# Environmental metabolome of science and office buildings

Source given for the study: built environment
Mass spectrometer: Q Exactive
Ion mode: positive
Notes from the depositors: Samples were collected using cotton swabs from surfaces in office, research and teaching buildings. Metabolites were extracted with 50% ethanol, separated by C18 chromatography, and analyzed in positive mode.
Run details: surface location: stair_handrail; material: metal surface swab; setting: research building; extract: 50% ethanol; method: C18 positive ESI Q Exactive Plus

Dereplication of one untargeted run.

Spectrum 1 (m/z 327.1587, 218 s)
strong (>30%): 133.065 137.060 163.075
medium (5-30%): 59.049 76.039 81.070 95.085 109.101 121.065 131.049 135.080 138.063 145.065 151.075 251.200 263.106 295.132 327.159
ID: Composition C20H23O4+; not identified further.
Possible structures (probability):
Secoisolariciresinol, COc1cc(CC(CO)C(CO)Cc2ccc(O)c(OC)c2)ccc1O as [M+H-2H2O]+ (0.30)
COc1ccc2c(c1)CC(C1COc3ccc(OC)cc3C1)CO2 as [M+H]+ (0.03)
other (0.67)
Peak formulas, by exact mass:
327.159: precursor
295.132: C19H19O3+ (CH4O lost)
263.106: C18H15O2+ (C2H8O2 lost)
163.075: C10H11O2+ (C10H12O2 lost)
151.075: C9H11O2+ (C11H12O2 lost)
145.065: C10H9O+ (C10H14O3 lost)
137.060: C8H9O2+ (C12H14O2 lost)
135.080: C9H11O+ (C11H12O3 lost)
133.065: C9H9O+ (C11H14O3 lost)
131.049: C9H7O+ (C11H16O3 lost)
121.065: C8H9O+
109.101: C8H13+
95.085: C7H11+
81.070: C6H9+
59.049: C3H7O+

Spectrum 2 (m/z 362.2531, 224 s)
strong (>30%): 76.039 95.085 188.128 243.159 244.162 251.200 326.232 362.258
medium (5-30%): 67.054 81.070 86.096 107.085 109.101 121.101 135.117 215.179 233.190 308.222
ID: C18H36NO6+; most likely C18H35NO6 as [M+H]+. No structure assigned. Likely class: Carboxylic acids and derivatives.
Possible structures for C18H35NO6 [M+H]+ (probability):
O=C(O)CNC(=O)CCCCCCCC(O)C(O)CCCCCCO (in silico) (0.18)
other (0.82)
Peak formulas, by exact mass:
326.232: C18H32NO4+ (2 H2O lost)
308.222: C18H30NO3+ (3 H2O lost)
251.200: C16H27O2+ (C2H9NO4 lost)
243.159: C13H23O4+ (C5H13NO2 lost)
233.190: C16H25O+ (C2H11NO5 lost)
215.179: C16H23+ (C2H13NO6 lost)
188.128: C9H18NO3+ (C9H18O3 lost)
135.117: C10H15+
121.101: C9H13+
109.101: C8H13+
107.085: C8H11+
95.085: C7H11+
86.096: C5H12N+
81.070: C6H9+
76.039: C2H6NO2+
67.054: C5H7+

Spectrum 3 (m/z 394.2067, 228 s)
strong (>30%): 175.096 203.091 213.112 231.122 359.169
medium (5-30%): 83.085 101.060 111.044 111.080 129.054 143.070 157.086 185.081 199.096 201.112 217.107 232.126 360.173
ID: C17H32NO9+; most likely C17H28O9 as [M+NH4]+. No structure assigned.
Peak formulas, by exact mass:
359.169: C17H27O8+ (H2O + NH3 lost)
231.122: C11H19O5+ (C6H13NO4 lost)
217.107: C10H17O5+ (C7H15NO4 lost)
213.112: C11H17O4+ (C6H15NO5 lost)
203.091: C9H15O5+ (C8H17NO4 lost)
201.112: C10H17O4+ (C7H15NO5 lost)
199.096: C10H15O4+ (C7H17NO5 lost)
185.081: C9H13O4+
175.096: C8H15O4+
157.086: C8H13O3+
143.070: C7H11O3+
129.054: C6H9O3+
111.080: C7H11O+
111.044: C6H7O2+
101.060: C5H9O2+
83.085: C6H11+

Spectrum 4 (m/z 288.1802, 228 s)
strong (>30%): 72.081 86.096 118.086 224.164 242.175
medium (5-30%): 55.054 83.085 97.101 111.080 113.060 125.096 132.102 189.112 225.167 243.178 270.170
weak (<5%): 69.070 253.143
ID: C14H26NO5+; most likely C14H25NO5 as [M+H]+. No structure assigned. Likely class: Carboxylic acids and derivatives.
Possible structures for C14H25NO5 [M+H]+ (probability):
CC(C)C(NC(=O)CCCCCCCC(=O)O)C(=O)O (in silico) (0.18)
other (0.82)
Peak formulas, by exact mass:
270.170: C14H24NO4+ (H2O lost)
253.143: C14H21O4+ (H2O + NH3 lost)
242.175: C13H24NO3+ (CH2O2 lost)
224.164: C13H22NO2+ (CH2O2 + H2O lost)
189.112: C9H17O4+ (C5H9NO lost)
132.102: C6H14NO2+ (C8H12O3 lost)
125.096: C8H13O+ (C6H13NO4 lost)
118.086: C5H12NO2+ (C9H14O3 lost)
113.060: C6H9O2+ (C8H17NO3 lost)
111.080: C7H11O+ (C7H15NO4 lost)
97.101: C7H13+ (C7H13NO5 lost)
86.096: C5H12N+
83.085: C6H11+
72.081: C4H10N+
69.070: C5H9+
55.054: C4H7+

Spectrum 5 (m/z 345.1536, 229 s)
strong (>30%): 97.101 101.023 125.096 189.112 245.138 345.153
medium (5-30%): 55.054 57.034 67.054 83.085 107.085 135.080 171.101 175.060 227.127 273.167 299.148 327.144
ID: Composition C16H25O8+; not identified further.
Peak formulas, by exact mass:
345.153: precursor
327.144: C16H23O7+ (H2O lost)
299.148: C15H23O6+ (CH2O2 lost)
245.138: C12H21O5+ (C4H4O3 lost)
227.127: C12H19O4+ (C4H6O4 lost)
189.112: C9H17O4+ (C7H8O4 lost)
175.060: C7H11O5+ (C9H14O3 lost)
171.101: C9H15O3+ (C7H10O5 lost)
135.080: C9H11O+
125.096: C8H13O+
107.085: C8H11+
101.023: C4H5O3+
97.101: C7H13+
83.085: C6H11+
67.054: C5H7+
57.034: C3H5O+
55.054: C4H7+

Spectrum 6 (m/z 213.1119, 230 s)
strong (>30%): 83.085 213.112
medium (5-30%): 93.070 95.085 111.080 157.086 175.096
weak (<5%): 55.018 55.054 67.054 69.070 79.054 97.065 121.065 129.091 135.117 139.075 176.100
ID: Composition C11H17O4+; not identified further.
Peak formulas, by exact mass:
213.112: precursor
175.096: C8H15O4+ (C3H2 lost)
157.086: C8H13O3+ (C3H4O lost)
139.075: C8H11O2+ (C3H6O2 lost)
135.117: C10H15+ (CH2O4 lost)
129.091: C7H13O2+ (C4H4O2 lost)
121.065: C8H9O+ (C3H8O3 lost)
111.080: C7H11O+ (C4H6O3 lost)
97.065: C6H9O+ (C5H8O3 lost)
95.085: C7H11+ (C4H6O4 lost)
93.070: C7H9+ (C4H8O4 lost)
83.085: C6H11+ (C5H6O4 lost)
79.054: C6H7+ (C5H10O4 lost)
69.070: C5H9+ (C6H8O4 lost)
67.054: C5H7+ (C6H10O4 lost)
55.054: C4H7+ (C7H10O4 lost)
55.018: C3H3O+ (C8H14O3 lost)

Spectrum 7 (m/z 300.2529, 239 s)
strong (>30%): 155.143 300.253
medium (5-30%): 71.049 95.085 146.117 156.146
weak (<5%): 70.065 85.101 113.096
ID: Composition C17H34NO3+; not identified further.
Peak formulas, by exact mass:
300.253: precursor
155.143: C10H19O+ (C7H15NO2 lost)
146.117: C7H16NO2+ (C10H18O lost)
113.096: C7H13O+ (C10H21NO2 lost)
95.085: C7H11+
85.101: C6H13+
71.049: C4H7O+
70.065: C4H8N+

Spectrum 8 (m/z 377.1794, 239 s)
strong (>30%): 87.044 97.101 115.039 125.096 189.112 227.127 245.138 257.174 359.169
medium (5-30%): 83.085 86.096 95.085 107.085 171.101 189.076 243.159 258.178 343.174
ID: Level 4: C17H29O9+.
Peak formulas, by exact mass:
359.169: C17H27O8+ (H2O lost)
257.174: C14H25O4+ (C3H4O5 lost)
245.138: C12H21O5+ (C5H8O4 lost)
243.159: C13H23O4+ (C4H6O5 lost)
227.127: C12H19O4+ (C5H10O5 lost)
189.112: C9H17O4+ (C8H12O5 lost)
189.076: C8H13O5+ (C9H16O4 lost)
171.101: C9H15O3+
125.096: C8H13O+
115.039: C5H7O3+
107.085: C8H11+
97.101: C7H13+
95.085: C7H11+
87.044: C4H7O2+
83.085: C6H11+

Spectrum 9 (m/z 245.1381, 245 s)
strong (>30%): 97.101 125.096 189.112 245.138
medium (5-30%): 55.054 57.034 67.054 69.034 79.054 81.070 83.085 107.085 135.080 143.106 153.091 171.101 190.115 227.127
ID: Composition C12H21O5+; not identified further. Possibly formed in the source.
Peak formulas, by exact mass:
245.138: precursor
227.127: C12H19O4+ (H2O lost)
189.112: C9H17O4+ (C3H4O lost)
171.101: C9H15O3+ (C3H6O2 lost)
153.091: C9H13O2+ (C3H8O3 lost)
143.106: C8H15O2+ (C4H6O3 lost)
135.080: C9H11O+ (C3H10O4 lost)
125.096: C8H13O+ (C4H8O4 lost)
107.085: C8H11+ (C4H10O5 lost)
97.101: C7H13+ (C5H8O5 lost)
83.085: C6H11+ (C6H10O5 lost)
81.070: C6H9+ (C6H12O5 lost)
79.054: C6H7+ (C6H14O5 lost)
69.034: C4H5O+ (C8H16O4 lost)
67.054: C5H7+ (C7H14O5 lost)
57.034: C3H5O+ (C9H16O4 lost)
55.054: C4H7+ (C8H14O5 lost)

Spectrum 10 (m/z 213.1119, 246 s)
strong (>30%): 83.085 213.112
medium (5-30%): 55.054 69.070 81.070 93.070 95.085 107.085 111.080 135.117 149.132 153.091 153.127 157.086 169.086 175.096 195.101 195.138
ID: Composition C11H17O4+; not identified further.
Peak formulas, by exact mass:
213.112: precursor
195.101: C11H15O3+ (H2O lost)
175.096: C8H15O4+ (C3H2 lost)
169.086: C9H13O3+ (C2H4O lost)
157.086: C8H13O3+ (C3H4O lost)
153.091: C9H13O2+ (C2H4O2 lost)
135.117: C10H15+ (CH2O4 lost)
111.080: C7H11O+ (C4H6O3 lost)
107.085: C8H11+ (C3H6O4 lost)
95.085: C7H11+ (C4H6O4 lost)
93.070: C7H9+ (C4H8O4 lost)
83.085: C6H11+ (C5H6O4 lost)
81.070: C6H9+ (C5H8O4 lost)
69.070: C5H9+ (C6H8O4 lost)
55.054: C4H7+ (C7H10O4 lost)

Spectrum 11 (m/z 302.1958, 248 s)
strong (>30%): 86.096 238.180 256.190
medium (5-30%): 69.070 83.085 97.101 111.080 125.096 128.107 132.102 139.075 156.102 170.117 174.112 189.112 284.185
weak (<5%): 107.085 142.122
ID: C15H28NO5+; most likely C15H27NO5 as [M+H]+. No structure assigned. Likely class: Carboxylic acids and derivatives.
Possible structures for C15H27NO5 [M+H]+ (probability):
9-[[(1S)-1-carboxy-3-methylbutyl]amino]-9-oxononanoic acid, CC(C)CC(NC(=O)CCCCCCCC(=O)O)C(=O)O (in silico) (0.12)
CCC(C)C(NC(=O)CCCCCCCC(=O)O)C(=O)O (in silico) (0.03)
other (0.85)
Peak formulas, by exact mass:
284.185: C15H26NO4+ (H2O lost)
256.190: C14H26NO3+ (CH2O2 lost)
238.180: C14H24NO2+ (CH2O2 + H2O lost)
189.112: C9H17O4+ (C6H11NO lost)
174.112: C8H16NO3+ (C7H12O2 lost)
170.117: C9H16NO2+ (C6H12O3 lost)
156.102: C8H14NO2+ (C7H14O3 lost)
142.122: C8H16NO+ (C7H12O4 lost)
139.075: C8H11O2+ (C7H17NO3 lost)
132.102: C6H14NO2+ (C9H14O3 lost)
128.107: C7H14NO+ (C8H14O4 lost)
125.096: C8H13O+ (C7H15NO4 lost)
111.080: C7H11O+ (C8H17NO4 lost)
107.085: C8H11+ (C7H17NO5 lost)
97.101: C7H13+
86.096: C5H12N+
83.085: C6H11+
69.070: C5H9+

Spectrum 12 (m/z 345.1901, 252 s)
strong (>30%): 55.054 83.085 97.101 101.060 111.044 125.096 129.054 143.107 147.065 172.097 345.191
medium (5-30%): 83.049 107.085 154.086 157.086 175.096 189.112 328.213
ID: Ion formula probably C17H29O7+.
Peak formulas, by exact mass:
345.191: precursor
189.112: C9H17O4+ (C8H12O3 lost)
175.096: C8H15O4+ (C9H14O3 lost)
157.086: C8H13O3+ (C9H16O4 lost)
147.065: C6H11O4+ (C11H18O3 lost)
143.107: C8H15O2+
129.054: C6H9O3+
125.096: C8H13O+
111.044: C6H7O2+
107.085: C8H11+
101.060: C5H9O2+
97.101: C7H13+
83.085: C6H11+
83.049: C5H7O+
55.054: C4H7+

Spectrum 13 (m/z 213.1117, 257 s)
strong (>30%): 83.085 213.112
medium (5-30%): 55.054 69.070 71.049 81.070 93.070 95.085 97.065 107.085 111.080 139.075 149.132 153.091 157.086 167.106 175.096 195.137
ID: Composition C11H17O4+; not identified further.
Peak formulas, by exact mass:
213.112: precursor
175.096: C8H15O4+ (C3H2 lost)
167.106: C10H15O2+ (CH2O2 lost)
157.086: C8H13O3+ (C3H4O lost)
153.091: C9H13O2+ (C2H4O2 lost)
139.075: C8H11O2+ (C3H6O2 lost)
111.080: C7H11O+ (C4H6O3 lost)
107.085: C8H11+ (C3H6O4 lost)
97.065: C6H9O+ (C5H8O3 lost)
95.085: C7H11+ (C4H6O4 lost)
93.070: C7H9+ (C4H8O4 lost)
83.085: C6H11+ (C5H6O4 lost)
81.070: C6H9+ (C5H8O4 lost)
71.049: C4H7O+ (C7H10O3 lost)
69.070: C5H9+ (C6H8O4 lost)
55.054: C4H7+ (C7H10O4 lost)

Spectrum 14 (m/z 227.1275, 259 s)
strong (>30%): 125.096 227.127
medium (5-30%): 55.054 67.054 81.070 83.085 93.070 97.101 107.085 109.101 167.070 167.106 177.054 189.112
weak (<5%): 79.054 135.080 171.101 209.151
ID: Composition C12H19O4+; not identified further.
Peak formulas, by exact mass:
227.127: precursor
189.112: C9H17O4+ (C3H2 lost)
171.101: C9H15O3+ (C3H4O lost)
167.106: C10H15O2+ (C2H4O2 lost)
167.070: C9H11O3+ (C3H8O lost)
135.080: C9H11O+ (C3H8O3 lost)
125.096: C8H13O+ (C4H6O3 lost)
109.101: C8H13+ (C4H6O4 lost)
107.085: C8H11+ (C4H8O4 lost)
97.101: C7H13+ (C5H6O4 lost)
93.070: C7H9+ (C5H10O4 lost)
83.085: C6H11+ (C6H8O4 lost)
81.070: C6H9+ (C6H10O4 lost)
79.054: C6H7+ (C6H12O4 lost)
67.054: C5H7+ (C7H12O4 lost)
55.054: C4H7+ (C8H12O4 lost)

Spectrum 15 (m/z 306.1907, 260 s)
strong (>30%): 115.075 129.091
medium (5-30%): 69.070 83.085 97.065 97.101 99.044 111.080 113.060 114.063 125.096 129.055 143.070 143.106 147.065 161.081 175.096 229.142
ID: C14H28NO6+; most likely C14H24O6 as [M+NH4]+. No structure assigned.
Peak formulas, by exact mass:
229.142: C12H21O4+ (C2H7NO2 lost)
175.096: C8H15O4+ (C6H13NO2 lost)
161.081: C7H13O4+ (C7H15NO2 lost)
147.065: C6H11O4+ (C8H17NO2 lost)
143.106: C8H15O2+ (C6H13NO4 lost)
143.070: C7H11O3+ (C7H17NO3 lost)
129.091: C7H13O2+ (C7H15NO4 lost)
129.055: C6H9O3+ (C8H19NO3 lost)
125.096: C8H13O+ (C6H15NO5 lost)
115.075: C6H11O2+ (C8H17NO4 lost)
113.060: C6H9O2+ (C8H19NO4 lost)
111.080: C7H11O+ (C7H17NO5 lost)
99.044: C5H7O2+
97.101: C7H13+
97.065: C6H9O+
83.085: C6H11+
69.070: C5H9+

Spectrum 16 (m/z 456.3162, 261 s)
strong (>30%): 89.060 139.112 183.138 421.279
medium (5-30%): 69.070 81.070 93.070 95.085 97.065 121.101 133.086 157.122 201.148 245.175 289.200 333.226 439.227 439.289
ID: C21H46NO9+; most likely C21H42O9 as [M+NH4]+. No structure assigned.
Possible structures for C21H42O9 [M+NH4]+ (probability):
O=C(CCCCCCCCO)OCCOCCOCCOCCOCCOCCO (in silico) (0.07)
O=C(O)CCCCCCCCOCCOCCOCCOCCOCCOCCO (in silico) (0.03)
other (0.90)
Peak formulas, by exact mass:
439.289: C21H43O9+ (NH3 lost)
421.279: C21H41O8+ (H2O + NH3 lost)
245.175: C13H25O4+
201.148: C11H21O3+
183.138: C11H19O2+
157.122: C9H17O2+
139.112: C9H15O+
133.086: C6H13O3+
121.101: C9H13+
97.065: C6H9O+
95.085: C7H11+
93.070: C7H9+
89.060: C4H9O2+
81.070: C6H9+
69.070: C5H9+

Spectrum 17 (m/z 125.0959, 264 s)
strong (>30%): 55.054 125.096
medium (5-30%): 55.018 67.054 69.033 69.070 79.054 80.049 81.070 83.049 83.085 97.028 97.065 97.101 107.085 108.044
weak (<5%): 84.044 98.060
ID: Composition C8H13O+; not identified further. Possibly formed in the source.
Peak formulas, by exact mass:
125.096: precursor
107.085: C8H11+ (H2O lost)
97.101: C7H13+ (CO lost)
97.065: C6H9O+ (C2H4 lost)
83.085: C6H11+ (C2H2O lost)
83.049: C5H7O+ (C3H6 lost)
81.070: C6H9+ (C2H4O lost)
79.054: C6H7+ (C2H6O lost)
69.070: C5H9+ (C3H4O lost)
69.033: C4H5O+ (C4H8 lost)
67.054: C5H7+ (C3H6O lost)
55.054: C4H7+ (C4H6O lost)
55.018: C3H3O+ (C5H10 lost)

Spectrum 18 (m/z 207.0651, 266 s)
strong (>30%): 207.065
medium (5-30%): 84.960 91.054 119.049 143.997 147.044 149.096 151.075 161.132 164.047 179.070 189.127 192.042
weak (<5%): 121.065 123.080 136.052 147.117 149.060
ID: Composition C11H11O4+; not identified further.
Peak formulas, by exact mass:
207.065: precursor
192.042: C10H8O4+•
179.070: C10H11O3+ (CO lost)
164.047: C9H8O3+•
151.075: C9H11O2+ (C2O2 lost)
149.060: C9H9O2+ (C2H2O2 lost)
147.044: C9H7O2+ (C2H4O2 lost)
136.052: C8H8O2+•
123.080: C8H11O+ (C3O3 lost)
121.065: C8H9O+ (C3H2O3 lost)
119.049: C8H7O+ (C3H4O3 lost)
91.054: C7H7+ (C4H4O4 lost)

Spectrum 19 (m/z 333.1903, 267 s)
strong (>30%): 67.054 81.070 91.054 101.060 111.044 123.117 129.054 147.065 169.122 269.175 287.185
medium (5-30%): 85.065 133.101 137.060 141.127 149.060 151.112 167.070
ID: C16H29O7+; most likely C16H28O7 as [M+H]+. No structure assigned.
Peak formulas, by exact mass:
287.185: C15H27O5+ (CH2O2 lost)
269.175: C15H25O4+ (CH2O2 + H2O lost)
169.122: C10H17O2+ (C6H12O5 lost)
167.070: C9H11O3+ (C7H18O4 lost)
151.112: C10H15O+ (C6H14O6 lost)
149.060: C9H9O2+ (C7H20O5 lost)
147.065: C6H11O4+ (C10H18O3 lost)
141.127: C9H17O+ (C7H12O6 lost)
137.060: C8H9O2+ (C8H20O5 lost)
133.101: C10H13+
129.054: C6H9O3+
123.117: C9H15+
111.044: C6H7O2+
101.060: C5H9O2+
91.054: C7H7+
85.065: C5H9O+
81.070: C6H9+
67.054: C5H7+

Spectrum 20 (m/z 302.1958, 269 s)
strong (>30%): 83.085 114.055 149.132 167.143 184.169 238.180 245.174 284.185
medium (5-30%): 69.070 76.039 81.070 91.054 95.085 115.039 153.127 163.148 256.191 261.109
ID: C15H28NO5+; most likely C15H27NO5 as [M+H]+. No structure assigned.
Possible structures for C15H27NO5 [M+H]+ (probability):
O=C(O)CCCCCCCCCCCC(=O)NCC(=O)O (in silico) (0.18)
other (0.82)
Peak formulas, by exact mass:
284.185: C15H26NO4+ (H2O lost)
256.191: C14H26NO3+ (CH2O2 lost)
245.174: C13H25O4+ (C2H3NO lost)
238.180: C14H24NO2+ (CH2O2 + H2O lost)
184.169: C11H22NO+ (C4H6O4 lost)
167.143: C11H19O+ (C4H9NO4 lost)
163.148: C12H19+ (C3H9NO5 lost)
153.127: C10H17O+ (C5H11NO4 lost)
149.132: C11H17+ (C4H11NO5 lost)
115.039: C5H7O3+ (C10H21NO2 lost)
114.055: C5H8NO2+ (C10H20O3 lost)
95.085: C7H11+
91.054: C7H7+
83.085: C6H11+
81.070: C6H9+
76.039: C2H6NO2+
69.070: C5H9+

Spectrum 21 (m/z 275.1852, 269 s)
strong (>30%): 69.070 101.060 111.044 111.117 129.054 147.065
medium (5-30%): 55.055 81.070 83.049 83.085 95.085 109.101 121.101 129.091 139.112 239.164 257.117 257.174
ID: C14H27O5+; most likely C14H26O5 as [M+H]+. No structure assigned.
Peak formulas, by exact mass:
257.174: C14H25O4+ (H2O lost)
239.164: C14H23O3+ (2 H2O lost)
147.065: C6H11O4+ (C8H16O lost)
139.112: C9H15O+ (C5H12O4 lost)
129.091: C7H13O2+ (C7H14O3 lost)
129.054: C6H9O3+ (C8H18O2 lost)
121.101: C9H13+ (C5H14O5 lost)
111.117: C8H15+ (C6H12O5 lost)
111.044: C6H7O2+ (C8H20O3 lost)
109.101: C8H13+ (C6H14O5 lost)
101.060: C5H9O2+ (C9H18O3 lost)
95.085: C7H11+ (C7H16O5 lost)
83.085: C6H11+ (C8H16O5 lost)
83.049: C5H7O+ (C9H20O4 lost)
81.070: C6H9+ (C8H18O5 lost)
69.070: C5H9+
55.055: C4H7+

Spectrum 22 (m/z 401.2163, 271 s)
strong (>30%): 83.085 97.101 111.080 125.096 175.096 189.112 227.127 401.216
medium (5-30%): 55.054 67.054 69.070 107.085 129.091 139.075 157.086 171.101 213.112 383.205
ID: Ion formula probably C20H33O8+.
Peak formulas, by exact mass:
401.216: precursor
383.205: C20H31O7+ (H2O lost)
227.127: C12H19O4+ (C8H14O4 lost)
213.112: C11H17O4+ (C9H16O4 lost)
189.112: C9H17O4+
175.096: C8H15O4+
171.101: C9H15O3+
157.086: C8H13O3+
139.075: C8H11O2+
129.091: C7H13O2+
125.096: C8H13O+
111.080: C7H11O+
107.085: C8H11+
97.101: C7H13+
83.085: C6H11+
69.070: C5H9+
67.054: C5H7+
55.054: C4H7+

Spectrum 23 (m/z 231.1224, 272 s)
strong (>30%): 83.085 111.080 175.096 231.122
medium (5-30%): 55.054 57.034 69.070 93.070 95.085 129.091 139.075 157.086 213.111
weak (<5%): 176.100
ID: Composition C11H19O5+; not identified further.
Peak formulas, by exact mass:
231.122: precursor
213.111: C11H17O4+ (H2O lost)
175.096: C8H15O4+ (C3H4O lost)
157.086: C8H13O3+ (C3H6O2 lost)
139.075: C8H11O2+ (C3H8O3 lost)
129.091: C7H13O2+ (C4H6O3 lost)
111.080: C7H11O+ (C4H8O4 lost)
95.085: C7H11+ (C4H8O5 lost)
93.070: C7H9+ (C4H10O5 lost)
83.085: C6H11+ (C5H8O5 lost)
69.070: C5H9+ (C6H10O5 lost)
57.034: C3H5O+ (C8H14O4 lost)
55.054: C4H7+ (C7H12O5 lost)

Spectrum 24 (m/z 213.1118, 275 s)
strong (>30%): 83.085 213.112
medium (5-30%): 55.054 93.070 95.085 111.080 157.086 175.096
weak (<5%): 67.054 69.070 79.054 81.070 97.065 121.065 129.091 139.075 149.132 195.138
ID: Composition C11H17O4+; not identified further.
Peak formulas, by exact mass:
213.112: precursor
175.096: C8H15O4+ (C3H2 lost)
157.086: C8H13O3+ (C3H4O lost)
139.075: C8H11O2+ (C3H6O2 lost)
129.091: C7H13O2+ (C4H4O2 lost)
121.065: C8H9O+ (C3H8O3 lost)
111.080: C7H11O+ (C4H6O3 lost)
97.065: C6H9O+ (C5H8O3 lost)
95.085: C7H11+ (C4H6O4 lost)
93.070: C7H9+ (C4H8O4 lost)
83.085: C6H11+ (C5H6O4 lost)
81.070: C6H9+ (C5H8O4 lost)
79.054: C6H7+ (C5H10O4 lost)
69.070: C5H9+ (C6H8O4 lost)
67.054: C5H7+ (C6H10O4 lost)
55.054: C4H7+ (C7H10O4 lost)

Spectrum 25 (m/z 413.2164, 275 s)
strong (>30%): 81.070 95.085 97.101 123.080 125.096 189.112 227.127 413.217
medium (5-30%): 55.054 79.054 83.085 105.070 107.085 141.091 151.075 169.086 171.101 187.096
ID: Composition C21H33O8+; not identified further. This ion alone may not settle the call.
Peak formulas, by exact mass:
413.217: precursor
227.127: C12H19O4+ (C9H14O4 lost)
189.112: C9H17O4+
187.096: C9H15O4+
171.101: C9H15O3+
169.086: C9H13O3+
151.075: C9H11O2+
141.091: C8H13O2+
125.096: C8H13O+
123.080: C8H11O+
107.085: C8H11+
105.070: C8H9+
97.101: C7H13+
95.085: C7H11+
83.085: C6H11+
81.070: C6H9+
79.054: C6H7+
55.054: C4H7+

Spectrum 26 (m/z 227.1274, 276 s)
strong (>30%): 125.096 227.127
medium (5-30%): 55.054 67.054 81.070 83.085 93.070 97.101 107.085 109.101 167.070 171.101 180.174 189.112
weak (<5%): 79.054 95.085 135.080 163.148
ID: Composition C12H19O4+; not identified further. Possibly formed in the source.
Peak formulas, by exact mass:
227.127: precursor
189.112: C9H17O4+ (C3H2 lost)
171.101: C9H15O3+ (C3H4O lost)
167.070: C9H11O3+ (C3H8O lost)
135.080: C9H11O+ (C3H8O3 lost)
125.096: C8H13O+ (C4H6O3 lost)
109.101: C8H13+ (C4H6O4 lost)
107.085: C8H11+ (C4H8O4 lost)
97.101: C7H13+ (C5H6O4 lost)
95.085: C7H11+ (C5H8O4 lost)
93.070: C7H9+ (C5H10O4 lost)
83.085: C6H11+ (C6H8O4 lost)
81.070: C6H9+ (C6H10O4 lost)
79.054: C6H7+ (C6H12O4 lost)
67.054: C5H7+ (C7H12O4 lost)
55.054: C4H7+ (C8H12O4 lost)

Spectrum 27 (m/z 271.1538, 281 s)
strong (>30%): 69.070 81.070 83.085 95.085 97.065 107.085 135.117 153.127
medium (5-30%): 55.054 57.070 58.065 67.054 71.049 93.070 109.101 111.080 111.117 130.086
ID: Composition C14H23O5+; not identified further.
Peak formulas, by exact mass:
153.127: C10H17O+ (C4H6O4 lost)
135.117: C10H15+ (C4H8O5 lost)
111.117: C8H15+ (C6H8O5 lost)
111.080: C7H11O+ (C7H12O4 lost)
109.101: C8H13+ (C6H10O5 lost)
107.085: C8H11+ (C6H12O5 lost)
97.065: C6H9O+ (C8H14O4 lost)
95.085: C7H11+ (C7H12O5 lost)
93.070: C7H9+ (C7H14O5 lost)
83.085: C6H11+ (C8H12O5 lost)
81.070: C6H9+ (C8H14O5 lost)
71.049: C4H7O+
69.070: C5H9+
67.054: C5H7+
57.070: C4H9+
55.054: C4H7+

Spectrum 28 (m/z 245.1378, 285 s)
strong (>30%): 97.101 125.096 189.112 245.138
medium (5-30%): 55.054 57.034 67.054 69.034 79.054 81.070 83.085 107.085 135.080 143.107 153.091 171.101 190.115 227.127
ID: Composition C12H21O5+; not identified further.
Peak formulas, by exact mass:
245.138: precursor
227.127: C12H19O4+ (H2O lost)
189.112: C9H17O4+ (C3H4O lost)
171.101: C9H15O3+ (C3H6O2 lost)
153.091: C9H13O2+ (C3H8O3 lost)
143.107: C8H15O2+ (C4H6O3 lost)
135.080: C9H11O+ (C3H10O4 lost)
125.096: C8H13O+ (C4H8O4 lost)
107.085: C8H11+ (C4H10O5 lost)
97.101: C7H13+ (C5H8O5 lost)
83.085: C6H11+ (C6H10O5 lost)
81.070: C6H9+ (C6H12O5 lost)
79.054: C6H7+ (C6H14O5 lost)
69.034: C4H5O+ (C8H16O4 lost)
67.054: C5H7+ (C7H14O5 lost)
57.034: C3H5O+ (C9H16O4 lost)
55.054: C4H7+ (C8H14O5 lost)

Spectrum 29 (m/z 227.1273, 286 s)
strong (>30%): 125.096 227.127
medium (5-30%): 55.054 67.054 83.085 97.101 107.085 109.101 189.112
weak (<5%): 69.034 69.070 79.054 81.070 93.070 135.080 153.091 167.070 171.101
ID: Composition C12H19O4+; not identified further. Possibly formed in the source.
Peak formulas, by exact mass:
227.127: precursor
189.112: C9H17O4+ (C3H2 lost)
171.101: C9H15O3+ (C3H4O lost)
167.070: C9H11O3+ (C3H8O lost)
153.091: C9H13O2+ (C3H6O2 lost)
135.080: C9H11O+ (C3H8O3 lost)
125.096: C8H13O+ (C4H6O3 lost)
109.101: C8H13+ (C4H6O4 lost)
107.085: C8H11+ (C4H8O4 lost)
97.101: C7H13+ (C5H6O4 lost)
93.070: C7H9+ (C5H10O4 lost)
83.085: C6H11+ (C6H8O4 lost)
81.070: C6H9+ (C6H10O4 lost)
79.054: C6H7+ (C6H12O4 lost)
69.070: C5H9+ (C7H10O4 lost)
69.034: C4H5O+ (C8H14O3 lost)
67.054: C5H7+ (C7H12O4 lost)
55.054: C4H7+ (C8H12O4 lost)
